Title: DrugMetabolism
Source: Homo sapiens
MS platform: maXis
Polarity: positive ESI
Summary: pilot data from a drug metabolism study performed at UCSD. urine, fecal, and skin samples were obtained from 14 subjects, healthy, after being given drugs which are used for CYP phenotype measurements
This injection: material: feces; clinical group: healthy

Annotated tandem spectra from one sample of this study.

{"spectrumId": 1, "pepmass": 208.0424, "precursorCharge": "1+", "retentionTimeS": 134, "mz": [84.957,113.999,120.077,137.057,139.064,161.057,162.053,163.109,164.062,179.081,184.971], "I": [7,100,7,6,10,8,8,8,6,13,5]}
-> The ion is C10H10NO2S+. May be an in-source fragment.
Peak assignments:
  162.053 C9H8NO2+ (CH2S lost)
  137.057 C8H9O2+ (C2HNS lost)
  113.999 C4H4NOS+ (C6H6O lost)

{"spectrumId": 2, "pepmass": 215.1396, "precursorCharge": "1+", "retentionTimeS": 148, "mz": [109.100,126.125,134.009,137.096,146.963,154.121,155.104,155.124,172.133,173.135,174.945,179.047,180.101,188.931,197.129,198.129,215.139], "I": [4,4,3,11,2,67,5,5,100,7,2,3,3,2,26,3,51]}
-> Likely formula C10H18N2O3 ([M+H]+, ion C10H19N2O3+).
Peak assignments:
  215.139 C10H19N2O3+ (precursor)
  197.129 C10H17N2O2+ (H2O lost)
  172.133 C9H18NO2+ (HNCO lost)
  155.104 C9H15O2+ (CH4N2O lost)
  154.121 C9H16NO+ (CH3NO2 lost)
  137.096 C9H13O+ (CH6N2O2 lost)
  109.100 C8H13+
Possible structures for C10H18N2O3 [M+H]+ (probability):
  Dethiobiotin, CC1NC(=O)NC1CCCCCC(=O)O 0.39
  2-[1-[(carbamoylamino)methyl]cyclohexyl]acetic acid, NC(=O)NCC1(CC(=O)O)CCCCC1 0.16
  other 0.45

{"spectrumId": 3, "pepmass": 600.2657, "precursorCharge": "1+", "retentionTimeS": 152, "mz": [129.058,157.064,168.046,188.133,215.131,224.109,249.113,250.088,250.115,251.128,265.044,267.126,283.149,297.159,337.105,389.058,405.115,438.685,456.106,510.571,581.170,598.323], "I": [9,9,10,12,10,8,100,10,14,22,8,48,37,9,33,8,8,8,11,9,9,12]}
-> The ion is C28H42NO13+.
Peak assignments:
  283.149 C22H19+
  251.128 C14H19O4+
  250.088 C16H12NO2+
  157.064 C11H9O+

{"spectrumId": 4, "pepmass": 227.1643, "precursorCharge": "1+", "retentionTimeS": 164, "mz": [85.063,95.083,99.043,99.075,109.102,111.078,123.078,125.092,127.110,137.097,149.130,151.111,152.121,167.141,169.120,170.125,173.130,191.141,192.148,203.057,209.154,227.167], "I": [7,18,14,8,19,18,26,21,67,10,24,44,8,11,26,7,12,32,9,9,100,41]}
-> The ion is C13H23O3+.
Peak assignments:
  209.154 C13H21O2+ (H2O lost)
  191.141 C13H19O+ (2 H2O lost)
  173.130 C13H17+ (3 H2O lost)
  167.141 C11H19O+ (C2H4O2 lost)
  151.111 C10H15O+ (C3H8O2 lost)
  137.097 C9H13O+ (C4H10O2 lost)
  127.110 C8H15O+
  123.078 C8H11O+
  109.102 C8H13+
  99.043 C5H7O2+
  95.083 C7H11+

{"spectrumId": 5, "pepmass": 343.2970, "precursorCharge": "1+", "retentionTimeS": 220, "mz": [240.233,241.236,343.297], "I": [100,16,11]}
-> The ion is C19H39N2O3+.
Peak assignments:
  343.297 C19H39N2O3+ (precursor)
  240.233 C15H30NO+

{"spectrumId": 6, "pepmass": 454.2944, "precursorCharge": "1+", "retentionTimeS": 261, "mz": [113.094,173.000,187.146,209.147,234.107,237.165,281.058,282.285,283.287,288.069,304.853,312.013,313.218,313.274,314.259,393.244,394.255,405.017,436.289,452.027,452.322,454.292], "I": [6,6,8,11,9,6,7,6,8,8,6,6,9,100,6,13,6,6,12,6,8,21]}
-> LPE 16:0, C21H44NO7P, [M+H]+; lysophosphatidylethanolamine by its class-specific fragments.
Peak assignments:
  454.292 C21H45NO7P+ (precursor)
  313.274 C19H37O3+
  187.146 C14H19+
  173.000 C6H6O4P+

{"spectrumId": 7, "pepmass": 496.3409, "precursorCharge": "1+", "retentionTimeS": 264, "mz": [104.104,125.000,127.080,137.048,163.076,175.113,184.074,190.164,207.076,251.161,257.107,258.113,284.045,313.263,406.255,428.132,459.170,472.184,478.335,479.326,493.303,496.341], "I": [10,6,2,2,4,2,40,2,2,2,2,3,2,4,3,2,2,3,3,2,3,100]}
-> The ion is C24H51NO7P+.
Peak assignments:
  496.341 C24H51NO7P+ (precursor)
  251.161 C15H23O3+
  207.076 C8H16O4P+
  175.113 C12H15O+
  163.076 C10H11O2+
  125.000 C2H6O4P+

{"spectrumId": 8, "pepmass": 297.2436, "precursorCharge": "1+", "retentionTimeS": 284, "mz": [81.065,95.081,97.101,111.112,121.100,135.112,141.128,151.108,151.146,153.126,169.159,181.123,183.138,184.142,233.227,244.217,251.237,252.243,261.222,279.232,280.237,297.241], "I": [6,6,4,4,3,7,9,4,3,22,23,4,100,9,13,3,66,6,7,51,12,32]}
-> The ion is C18H33O3+.
Peak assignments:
  297.241 C18H33O3+ (precursor)
  279.232 C18H31O2+ (H2O lost)
  261.222 C18H29O+ (2 H2O lost)
  251.237 C17H31O+ (CH2O2 lost)
  233.227 C17H29+ (CH2O2 + H2O lost)
  183.138 C11H19O2+
  169.159 C11H21O+
  153.126 C10H17O+
  141.128 C9H17O+

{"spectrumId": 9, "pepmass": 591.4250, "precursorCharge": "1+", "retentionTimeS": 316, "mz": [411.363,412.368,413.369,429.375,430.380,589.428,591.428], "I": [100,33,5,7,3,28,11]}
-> Likely formula C35H58O7 ([M+H]+, ion C35H59O7+).
Peak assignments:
  591.428 C35H59O7+ (precursor)
  411.363 C29H47O+
Possible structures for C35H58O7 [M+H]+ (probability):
  CCC(CCC(C)C1CCC2C3C(=O)C=C4CC(OC5OC(CO)C(O)C(O)C5O)CCC4(C)C3CCC12C)C(C)C 0.47
  other 0.53

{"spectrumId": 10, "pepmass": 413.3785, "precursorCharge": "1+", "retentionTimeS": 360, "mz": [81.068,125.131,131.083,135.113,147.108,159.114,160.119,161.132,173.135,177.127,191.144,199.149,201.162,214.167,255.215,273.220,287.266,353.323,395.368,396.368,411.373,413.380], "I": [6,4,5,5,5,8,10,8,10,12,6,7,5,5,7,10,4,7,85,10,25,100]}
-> The ion is C29H49O+.
Peak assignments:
  413.380 C29H49O+ (precursor)
  395.368 C29H47+ (H2O lost)
  273.220 C19H29O+
  201.162 C15H21+
  199.149 C15H19+
  177.127 C12H17O+
  161.132 C12H17+
  131.083 C10H11+
  125.131 C9H17+
  81.068 C6H9+
Possible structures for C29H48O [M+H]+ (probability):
  CC(C)CCCC(C)C1CCC2C3=CC=C4CCC(O)CCC4(C)C(CCC21C)C3 0.10
  other 0.90
